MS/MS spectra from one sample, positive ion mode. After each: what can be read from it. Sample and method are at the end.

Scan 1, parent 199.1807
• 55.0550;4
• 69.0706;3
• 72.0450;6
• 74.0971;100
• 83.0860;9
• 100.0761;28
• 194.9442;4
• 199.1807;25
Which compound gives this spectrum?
Likely formula C11H22N2O ([M+H]+, ion C11H23N2O+). Class: Organic carbonic acids and derivatives. It comes off at 0.5 min.
Peaks:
- 72.0450 = C3H6NO+
- 74.0971 = C4H12N+
- 83.0860 = C6H11+
- 100.0761 = C5H10NO+ (C6H13N lost)
- 199.1807 = precursor
Ranked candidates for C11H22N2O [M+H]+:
- 3-cyclohexyl-1,1-diethylurea, CCN(CC)C(=O)NC1CCCCC1: 0.20
- something else: 0.80

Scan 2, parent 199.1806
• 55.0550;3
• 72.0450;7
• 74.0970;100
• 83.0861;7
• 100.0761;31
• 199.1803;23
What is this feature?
Likely formula C11H22N2O ([M+H]+, ion C11H23N2O+). It comes off at 0.2 min.
Peaks:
- 72.0450 = C3H6NO+
- 74.0970 = C4H12N+
- 83.0861 = C6H11+
- 100.0761 = C5H10NO+ (C6H13N lost)
- 199.1803 = precursor
Ranked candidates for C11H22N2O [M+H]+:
- 3-cyclohexyl-1,1-diethylurea, CCN(CC)C(=O)NC1CCCCC1: 0.20
- something else: 0.80

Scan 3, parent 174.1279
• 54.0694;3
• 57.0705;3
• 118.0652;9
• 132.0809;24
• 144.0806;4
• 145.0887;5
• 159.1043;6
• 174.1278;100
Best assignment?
2,2,4-Trimethyl-1,2-dihydroquinoline, C12H15N, [M+H]+, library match (level 2). SMILES CC1=CC(C)(C)Nc2ccccc21. It comes off at 0.5 min.
Peaks:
- 118.0652 = C8H8N+ (C4H8 lost)
- 132.0809 = C9H10N+ (C3H6 lost)
- 144.0806 = C10H10N+ (C2H6 lost)
- 145.0887 = C10H11N+•
- 159.1043 = C11H13N+•
- 174.1278 = precursor

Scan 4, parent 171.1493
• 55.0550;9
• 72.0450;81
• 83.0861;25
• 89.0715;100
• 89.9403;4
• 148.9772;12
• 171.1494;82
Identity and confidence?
Likely formula C9H18N2O ([M+H]+, ion C9H19N2O+). It comes off at 0.5 min.
Peaks:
- 55.0550 = C4H7+
- 72.0450 = C3H6NO+ (C6H13N lost)
- 83.0861 = C6H11+ (C3H8N2O lost)
- 89.0715 = C3H9N2O+ (C6H10 lost)
- 171.1494 = precursor
Ranked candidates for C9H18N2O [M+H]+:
- 3-Cyclohexyl-1,1-dimethylurea, CN(C)C(=O)NC1CCCCC1: 0.14
- something else: 0.86

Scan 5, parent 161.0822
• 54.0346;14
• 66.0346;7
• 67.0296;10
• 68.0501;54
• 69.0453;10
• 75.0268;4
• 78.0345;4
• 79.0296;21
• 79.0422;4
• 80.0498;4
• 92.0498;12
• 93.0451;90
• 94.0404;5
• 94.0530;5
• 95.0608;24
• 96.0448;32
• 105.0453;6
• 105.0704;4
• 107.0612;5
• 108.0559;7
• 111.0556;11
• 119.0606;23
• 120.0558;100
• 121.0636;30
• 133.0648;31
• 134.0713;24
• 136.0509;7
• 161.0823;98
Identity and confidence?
The ion is C8H9N4+. It comes off at 0.2 min.
Peaks:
- 54.0346 = C3H4N+
- 66.0346 = C4H4N+ (C4H5N3 lost)
- 67.0296 = C3H3N2+ (C5H6N2 lost)
- 68.0501 = C4H6N+ (C4H3N3 lost)
- 69.0453 = C3H5N2+ (C5H4N2 lost)
- 79.0296 = C4H3N2+ (C4H6N2 lost)
- 80.0498 = C5H6N+ (C3H3N3 lost)
- 92.0498 = C6H6N+ (C2H3N3 lost)
- 93.0451 = C5H5N2+ (C3H4N2 lost)
- 94.0404 = C4H4N3+ (C4H5N lost)
- 95.0608 = C5H7N2+ (C3H2N2 lost)
- 105.0453 = C6H5N2+ (C2H4N2 lost)
- 107.0612 = C6H7N2+ (C2H2N2 lost)
- 108.0559 = C5H6N3+ (C3H3N lost)
- 119.0606 = C7H7N2+ (CH2N2 lost)
- 120.0558 = C6H6N3+ (C2H3N lost)
- 121.0636 = C6H7N3+•
- 134.0713 = C7H8N3+ (HCN lost)
- 161.0823 = precursor

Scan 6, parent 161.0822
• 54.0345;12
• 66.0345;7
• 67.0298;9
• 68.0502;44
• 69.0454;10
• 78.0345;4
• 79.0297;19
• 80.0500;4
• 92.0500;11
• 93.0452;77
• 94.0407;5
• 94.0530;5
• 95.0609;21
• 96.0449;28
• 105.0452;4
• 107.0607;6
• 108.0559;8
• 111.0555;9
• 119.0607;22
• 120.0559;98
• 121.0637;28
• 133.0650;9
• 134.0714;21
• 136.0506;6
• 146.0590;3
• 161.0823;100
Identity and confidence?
The ion is C8H9N4+. It comes off at 0.0 min.
Peaks:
- 54.0345 = C3H4N+
- 66.0345 = C4H4N+ (C4H5N3 lost)
- 67.0298 = C3H3N2+ (C5H6N2 lost)
- 68.0502 = C4H6N+ (C4H3N3 lost)
- 69.0454 = C3H5N2+ (C5H4N2 lost)
- 78.0345 = C5H4N+ (C3H5N3 lost)
- 79.0297 = C4H3N2+ (C4H6N2 lost)
- 80.0500 = C5H6N+ (C3H3N3 lost)
- 92.0500 = C6H6N+ (C2H3N3 lost)
- 93.0452 = C5H5N2+ (C3H4N2 lost)
- 94.0407 = C4H4N3+ (C4H5N lost)
- 95.0609 = C5H7N2+ (C3H2N2 lost)
- 105.0452 = C6H5N2+ (C2H4N2 lost)
- 107.0607 = C6H7N2+ (C2H2N2 lost)
- 108.0559 = C5H6N3+ (C3H3N lost)
- 119.0607 = C7H7N2+ (CH2N2 lost)
- 120.0559 = C6H6N3+ (C2H3N lost)
- 121.0637 = C6H7N3+•
- 134.0714 = C7H8N3+ (HCN lost)
- 161.0823 = precursor

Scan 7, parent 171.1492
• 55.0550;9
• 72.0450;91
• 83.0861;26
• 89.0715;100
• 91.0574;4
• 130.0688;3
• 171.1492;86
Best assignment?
Likely formula C9H18N2O ([M+H]+, ion C9H19N2O+). It comes off at 0.2 min.
Peaks:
- 55.0550 = C4H7+
- 72.0450 = C3H6NO+ (C6H13N lost)
- 83.0861 = C6H11+ (C3H8N2O lost)
- 89.0715 = C3H9N2O+ (C6H10 lost)
- 171.1492 = precursor
Ranked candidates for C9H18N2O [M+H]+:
- 3-Cyclohexyl-1,1-dimethylurea, CN(C)C(=O)NC1CCCCC1: 0.14
- something else: 0.86

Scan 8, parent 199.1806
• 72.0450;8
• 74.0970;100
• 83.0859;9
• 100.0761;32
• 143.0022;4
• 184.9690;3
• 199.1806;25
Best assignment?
Likely formula C11H22N2O ([M+H]+, ion C11H23N2O+). Class: Organic carbonic acids and derivatives. It comes off at 0.8 min.
Peaks:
- 72.0450 = C3H6NO+
- 74.0970 = C4H12N+
- 83.0859 = C6H11+
- 100.0761 = C5H10NO+ (C6H13N lost)
- 199.1806 = precursor
Ranked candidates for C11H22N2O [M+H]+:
- 3-cyclohexyl-1,1-diethylurea, CCN(CC)C(=O)NC1CCCCC1: 0.20
- something else: 0.80

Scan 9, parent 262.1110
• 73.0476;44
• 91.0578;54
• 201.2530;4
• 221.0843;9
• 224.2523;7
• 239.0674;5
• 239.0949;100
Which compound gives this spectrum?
Unknown. It comes off at 0.3 min.

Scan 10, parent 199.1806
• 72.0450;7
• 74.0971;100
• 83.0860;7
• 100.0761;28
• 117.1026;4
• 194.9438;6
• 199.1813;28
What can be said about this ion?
Likely formula C11H22N2O ([M+H]+, ion C11H23N2O+). It comes off at 0.9 min.
Peaks:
- 72.0450 = C3H6NO+
- 74.0971 = C4H12N+
- 83.0860 = C6H11+
- 100.0761 = C5H10NO+ (C6H13N lost)
- 199.1813 = precursor
Ranked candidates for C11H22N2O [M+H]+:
- 3-cyclohexyl-1,1-diethylurea, CCN(CC)C(=O)NC1CCCCC1: 0.20
- something else: 0.80

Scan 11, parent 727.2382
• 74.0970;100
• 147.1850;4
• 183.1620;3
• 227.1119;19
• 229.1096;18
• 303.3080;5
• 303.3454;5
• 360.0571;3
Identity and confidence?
Unknown. It comes off at 0.7 min.

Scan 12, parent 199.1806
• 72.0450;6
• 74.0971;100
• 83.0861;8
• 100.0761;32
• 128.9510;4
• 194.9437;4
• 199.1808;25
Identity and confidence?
Likely formula C11H22N2O ([M+H]+, ion C11H23N2O+). It comes off at 1.2 min.
Peaks:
- 72.0450 = C3H6NO+
- 74.0971 = C4H12N+
- 83.0861 = C6H11+
- 100.0761 = C5H10NO+ (C6H13N lost)
- 199.1808 = precursor
Ranked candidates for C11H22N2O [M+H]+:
- 3-cyclohexyl-1,1-diethylurea, CCN(CC)C(=O)NC1CCCCC1: 0.20
- something else: 0.80

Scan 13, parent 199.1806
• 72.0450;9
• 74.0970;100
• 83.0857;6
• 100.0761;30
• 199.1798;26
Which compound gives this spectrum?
Likely formula C11H22N2O ([M+H]+, ion C11H23N2O+). It comes off at 0.1 min.
Peaks:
- 72.0450 = C3H6NO+
- 74.0970 = C4H12N+
- 83.0857 = C6H11+
- 100.0761 = C5H10NO+ (C6H13N lost)
- 199.1798 = precursor
Ranked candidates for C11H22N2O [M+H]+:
- 3-cyclohexyl-1,1-diethylurea, CCN(CC)C(=O)NC1CCCCC1: 0.20
- something else: 0.80

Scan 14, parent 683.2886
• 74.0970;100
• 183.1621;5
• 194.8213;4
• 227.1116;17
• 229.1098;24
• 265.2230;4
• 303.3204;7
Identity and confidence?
Not annotated. It comes off at 0.7 min.

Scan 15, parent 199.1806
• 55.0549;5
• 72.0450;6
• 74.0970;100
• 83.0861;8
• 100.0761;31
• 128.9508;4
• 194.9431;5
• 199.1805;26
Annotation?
Likely formula C11H22N2O ([M+H]+, ion C11H23N2O+). It comes off at 0.4 min.
Peaks:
- 55.0549 = C4H7+
- 72.0450 = C3H6NO+
- 74.0970 = C4H12N+
- 83.0861 = C6H11+
- 100.0761 = C5H10NO+ (C6H13N lost)
- 199.1805 = precursor
Ranked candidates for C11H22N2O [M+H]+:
- 3-cyclohexyl-1,1-diethylurea, CCN(CC)C(=O)NC1CCCCC1: 0.20
- something else: 0.80

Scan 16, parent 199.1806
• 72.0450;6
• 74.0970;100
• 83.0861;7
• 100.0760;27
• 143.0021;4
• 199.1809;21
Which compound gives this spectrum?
Likely formula C11H22N2O ([M+H]+, ion C11H23N2O+). It comes off at 0.9 min.
Peaks:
- 72.0450 = C3H6NO+
- 74.0970 = C4H12N+
- 83.0861 = C6H11+
- 100.0760 = C5H10NO+ (C6H13N lost)
- 199.1809 = precursor
Ranked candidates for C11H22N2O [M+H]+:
- 3-cyclohexyl-1,1-diethylurea, CCN(CC)C(=O)NC1CCCCC1: 0.20
- something else: 0.80

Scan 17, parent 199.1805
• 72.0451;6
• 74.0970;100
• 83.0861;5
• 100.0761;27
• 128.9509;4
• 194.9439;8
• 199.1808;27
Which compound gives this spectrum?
Likely formula C11H22N2O ([M+H]+, ion C11H23N2O+). It comes off at 1.3 min.
Peaks:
- 72.0451 = C3H6NO+
- 74.0970 = C4H12N+
- 83.0861 = C6H11+
- 100.0761 = C5H10NO+ (C6H13N lost)
- 199.1808 = precursor
Ranked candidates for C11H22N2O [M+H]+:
- 3-cyclohexyl-1,1-diethylurea, CCN(CC)C(=O)NC1CCCCC1: 0.20
- something else: 0.80

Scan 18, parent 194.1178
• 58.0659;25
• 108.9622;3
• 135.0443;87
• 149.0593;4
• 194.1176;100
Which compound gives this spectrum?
Likely formula C11H15NO2 ([M+H]+, ion C11H16NO2+). It comes off at 0.5 min.
Peaks:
- 58.0659 = C3H8N+
- 135.0443 = C8H7O2+ (C3H9N lost)
- 149.0593 = C9H9O2+ (C2H7N lost)
- 194.1176 = precursor
Ranked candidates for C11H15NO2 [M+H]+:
- 1,3-Benzodioxolylbutanamine, CCC(N)Cc1ccc2c(c1)OCO2: 0.14
- 3-[[ethyl(methyl)amino]methyl]benzoic acid, CCN(C)Cc1cccc(C(=O)O)c1: 0.04
- something else: 0.82

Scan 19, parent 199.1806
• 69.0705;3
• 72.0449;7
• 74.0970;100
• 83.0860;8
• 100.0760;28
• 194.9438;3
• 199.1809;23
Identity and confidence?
Likely formula C11H22N2O ([M+H]+, ion C11H23N2O+). It comes off at 0.6 min.
Peaks:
- 72.0449 = C3H6NO+
- 74.0970 = C4H12N+
- 83.0860 = C6H11+
- 100.0760 = C5H10NO+ (C6H13N lost)
- 199.1809 = precursor
Ranked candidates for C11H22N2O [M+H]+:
- 3-cyclohexyl-1,1-diethylurea, CCN(CC)C(=O)NC1CCCCC1: 0.20
- something else: 0.80

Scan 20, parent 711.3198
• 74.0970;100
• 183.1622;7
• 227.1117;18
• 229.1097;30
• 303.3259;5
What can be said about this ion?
Unknown. It comes off at 0.7 min.

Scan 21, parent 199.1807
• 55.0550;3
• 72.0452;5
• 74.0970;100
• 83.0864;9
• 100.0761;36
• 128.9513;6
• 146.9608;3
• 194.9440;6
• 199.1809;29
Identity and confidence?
Likely formula C11H22N2O ([M+H]+, ion C11H23N2O+). It comes off at 1.1 min.
Peaks:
- 72.0452 = C3H6NO+
- 74.0970 = C4H12N+
- 83.0864 = C6H11+
- 100.0761 = C5H10NO+ (C6H13N lost)
- 199.1809 = precursor
Ranked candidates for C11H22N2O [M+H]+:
- 3-cyclohexyl-1,1-diethylurea, CCN(CC)C(=O)NC1CCCCC1: 0.20
- something else: 0.80

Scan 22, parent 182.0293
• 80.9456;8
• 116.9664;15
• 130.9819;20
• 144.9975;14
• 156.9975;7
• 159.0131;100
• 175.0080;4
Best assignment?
No annotation. It comes off at 0.7 min.

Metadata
Acquired on: Q Exactive HF
Sample metadata: run type: blank
Data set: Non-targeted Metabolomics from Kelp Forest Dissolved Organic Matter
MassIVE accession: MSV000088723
